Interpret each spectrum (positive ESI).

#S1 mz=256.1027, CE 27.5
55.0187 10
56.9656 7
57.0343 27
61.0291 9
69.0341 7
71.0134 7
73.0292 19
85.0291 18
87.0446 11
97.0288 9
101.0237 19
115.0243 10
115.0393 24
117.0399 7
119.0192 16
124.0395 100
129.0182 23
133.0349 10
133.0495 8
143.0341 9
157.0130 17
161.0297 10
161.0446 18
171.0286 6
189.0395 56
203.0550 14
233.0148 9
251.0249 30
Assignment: The ion is C8H18NO8+.
Peaks: m/z 55.0187 C3H3O+; m/z 57.0343 C3H5O+; m/z 61.0291 C2H5O2+; m/z 69.0341 C4H5O+; m/z 71.0134 C3H3O2+; m/z 73.0292 C3H5O2+; m/z 85.0291 C4H5O2+; m/z 87.0446 C4H7O2+; m/z 97.0288 C5H5O2+; m/z 101.0237 C4H5O3+; m/z 115.0393 C5H7O3+; m/z 129.0182 C5H5O4+; m/z 133.0495 C5H9O4+; m/z 143.0341 C6H7O4+; m/z 157.0130 C6H5O5+; m/z 161.0446 C6H9O5+; m/z 171.0286 C7H7O5+; m/z 189.0395 C7H9O6+; m/z 203.0550 C8H11O6+

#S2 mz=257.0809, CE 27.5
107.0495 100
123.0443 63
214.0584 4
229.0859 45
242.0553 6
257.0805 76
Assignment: Ion C15H13O4+, likely [M+H]+ of C15H12O4; structure open.
Peaks: m/z 107.0495 C7H7O+; m/z 123.0443 C7H7O2+; m/z 229.0859 C14H13O3+; m/z 257.0805 C15H13O4+ precursor
Possible structures for C15H12O4 [M+H]+ (probability): 7-hydroxy-3-(4-hydroxyphenyl)-3,4-dihydrochromen-2-one, O=C1Oc2cc(O)ccc2CC1c1ccc(O)cc1 0.05; Demethyl medicarpin, Oc1ccc2c(c1)OC1c3ccc(O)cc3OCC21 0.04; Dihydrodaidzein, O=C1c2ccc(O)cc2OCC1c1ccc(O)cc1 0.04; none of these 0.87

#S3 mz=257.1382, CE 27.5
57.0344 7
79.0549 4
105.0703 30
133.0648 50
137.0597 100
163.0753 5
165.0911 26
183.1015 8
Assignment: Ion C13H21O5+, likely [M+H]+ of C13H20O5; structure open.
Peaks: m/z 57.0344 C3H5O+; m/z 79.0549 C6H7+; m/z 105.0703 C8H9+; m/z 133.0648 C9H9O+; m/z 137.0597 C8H9O2+; m/z 163.0753 C10H11O2+; m/z 165.0911 C10H13O2+; m/z 183.1015 C10H15O3+
Possible structures for C13H20O5 [M+H]+ (probability): 2-[4-(3-Hydroxypropyl)-2-methoxyphenoxy]-1,3-propanediol, COc1cc(CCCO)ccc1OC(CO)CO 0.50; none of these 0.50

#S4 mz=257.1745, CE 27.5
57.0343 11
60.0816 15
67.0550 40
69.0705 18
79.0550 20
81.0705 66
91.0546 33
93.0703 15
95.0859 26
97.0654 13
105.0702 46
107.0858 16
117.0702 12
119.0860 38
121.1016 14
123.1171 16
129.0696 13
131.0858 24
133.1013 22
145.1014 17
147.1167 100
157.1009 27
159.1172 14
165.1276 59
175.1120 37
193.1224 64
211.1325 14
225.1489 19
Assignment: Ion C14H25O4+, likely [M+H]+ of C14H24O4; structure open. Likely class: Fatty Acyls.
Peaks: m/z 57.0343 C3H5O+; m/z 67.0550 C5H7+; m/z 69.0705 C5H9+; m/z 79.0550 C6H7+; m/z 81.0705 C6H9+; m/z 91.0546 C7H7+; m/z 93.0703 C7H9+; m/z 95.0859 C7H11+; m/z 97.0654 C6H9O+; m/z 105.0702 C8H9+; m/z 107.0858 C8H11+; m/z 117.0702 C9H9+; m/z 119.0860 C9H11+; m/z 121.1016 C9H13+; m/z 123.1171 C9H15+; m/z 129.0696 C10H9+; m/z 131.0858 C10H11+; m/z 133.1013 C10H13+; m/z 145.1014 C11H13+; m/z 147.1167 C11H15+; m/z 157.1009 C12H13+; m/z 159.1172 C12H15+; m/z 165.1276 C11H17O+; m/z 175.1120 C12H15O+; m/z 193.1224 C12H17O2+; m/z 211.1325 C12H19O3+; m/z 225.1489 C13H21O3+
Possible structures for C14H24O4 [M+H]+ (probability): dimethyl (E)-dodec-2-enedioate, COC(=O)C=CCCCCCCCCC(=O)OC 0.17; dimethyl (E)-5,6-dimethyldec-5-enedioate, COC(=O)CCCC(C)=C(C)CCCC(=O)OC 0.05; dimethyl 6-methylideneundecanedioate, C=C(CCCCC(=O)OC)CCCCC(=O)OC 0.03; none of these 0.75

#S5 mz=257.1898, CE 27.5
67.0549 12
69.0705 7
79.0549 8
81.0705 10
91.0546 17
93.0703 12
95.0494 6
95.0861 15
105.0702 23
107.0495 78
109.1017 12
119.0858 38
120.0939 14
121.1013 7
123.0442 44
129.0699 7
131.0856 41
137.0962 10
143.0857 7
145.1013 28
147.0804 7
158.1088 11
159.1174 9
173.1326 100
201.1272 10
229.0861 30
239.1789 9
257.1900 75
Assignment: The ion is C18H25O+.
Peaks: m/z 67.0549 C5H7+; m/z 69.0705 C5H9+; m/z 79.0549 C6H7+; m/z 81.0705 C6H9+; m/z 91.0546 C7H7+; m/z 93.0703 C7H9+; m/z 95.0494 C6H7O+; m/z 95.0861 C7H11+; m/z 105.0702 C8H9+; m/z 107.0495 C7H7O+; m/z 109.1017 C8H13+; m/z 119.0858 C9H11+; m/z 120.0939 C9H12+•; m/z 121.1013 C9H13+; m/z 129.0699 C10H9+; m/z 131.0856 C10H11+; m/z 137.0962 C9H13O+; m/z 143.0857 C11H11+; m/z 145.1013 C11H13+; m/z 147.0804 C10H11O+; m/z 158.1088 C12H14+•; m/z 159.1174 C12H15+; m/z 173.1326 C13H17+; m/z 201.1272 C14H17O+; m/z 239.1789 C18H23+; m/z 257.1900 C18H25O+ precursor

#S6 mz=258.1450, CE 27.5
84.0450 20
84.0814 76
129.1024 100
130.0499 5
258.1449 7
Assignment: The ion is C11H20N3O4+. Likely class: Carboxylic acids and derivatives.
Peaks: m/z 84.0450 C4H6NO+; m/z 84.0814 C5H10N+; m/z 129.1024 C6H13N2O+; m/z 130.0499 C5H8NO3+; m/z 258.1449 C11H20N3O4+ precursor

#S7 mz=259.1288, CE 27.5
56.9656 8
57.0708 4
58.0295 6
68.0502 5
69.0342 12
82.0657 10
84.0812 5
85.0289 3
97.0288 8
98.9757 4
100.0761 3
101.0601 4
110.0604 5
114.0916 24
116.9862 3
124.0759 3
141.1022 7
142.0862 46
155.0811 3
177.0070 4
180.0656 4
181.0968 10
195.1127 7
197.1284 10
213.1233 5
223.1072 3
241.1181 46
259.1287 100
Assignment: Ion C11H19N2O5+, likely [M+H]+ of C11H18N2O5; structure open.
Peaks: m/z 57.0708 C4H9+; m/z 58.0295 C2H4NO+; m/z 68.0502 C4H6N+; m/z 69.0342 C4H5O+; m/z 82.0657 C5H8N+; m/z 84.0812 C5H10N+; m/z 85.0289 C4H5O2+; m/z 97.0288 C5H5O2+; m/z 100.0761 C5H10NO+; m/z 101.0601 C5H9O2+; m/z 110.0604 C6H8NO+; m/z 114.0916 C6H12NO+; m/z 124.0759 C7H10NO+; m/z 141.1022 C7H13N2O+; m/z 142.0862 C7H12NO2+; m/z 155.0811 C7H11N2O2+; m/z 180.0656 C9H10NO3+; m/z 181.0968 C9H13N2O2+; m/z 195.1127 C10H15N2O2+; m/z 197.1284 C10H17N2O2+; m/z 213.1233 C10H17N2O3+; m/z 223.1072 C11H15N2O3+; m/z 241.1181 C11H17N2O4+; m/z 259.1287 C11H19N2O5+ precursor

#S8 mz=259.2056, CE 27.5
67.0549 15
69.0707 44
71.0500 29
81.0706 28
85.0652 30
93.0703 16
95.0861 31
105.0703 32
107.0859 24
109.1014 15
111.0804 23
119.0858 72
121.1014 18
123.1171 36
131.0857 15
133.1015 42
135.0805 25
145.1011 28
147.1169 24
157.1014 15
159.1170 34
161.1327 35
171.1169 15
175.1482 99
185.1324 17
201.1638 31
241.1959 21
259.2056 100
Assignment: The ion is C18H27O+. Likely class: Prenol lipids.
Peaks: m/z 67.0549 C5H7+; m/z 69.0707 C5H9+; m/z 71.0500 C4H7O+; m/z 81.0706 C6H9+; m/z 85.0652 C5H9O+; m/z 93.0703 C7H9+; m/z 95.0861 C7H11+; m/z 105.0703 C8H9+; m/z 107.0859 C8H11+; m/z 109.1014 C8H13+; m/z 111.0804 C7H11O+; m/z 119.0858 C9H11+; m/z 121.1014 C9H13+; m/z 123.1171 C9H15+; m/z 131.0857 C10H11+; m/z 133.1015 C10H13+; m/z 135.0805 C9H11O+; m/z 145.1011 C11H13+; m/z 147.1169 C11H15+; m/z 157.1014 C12H13+; m/z 159.1170 C12H15+; m/z 161.1327 C12H17+; m/z 171.1169 C13H15+; m/z 175.1482 C13H19+; m/z 185.1324 C14H17+; m/z 201.1638 C15H21+; m/z 241.1959 C18H25+; m/z 259.2056 C18H27O+ precursor

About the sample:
Organism listed for the study: Lespedeza thunbergii subsp. Formosa
Mass spectrometer: Q Exactive
Title: Reference metabolome of Lespedeza thunbergii subsp. Formosa, several tissues, redundant spectra removed
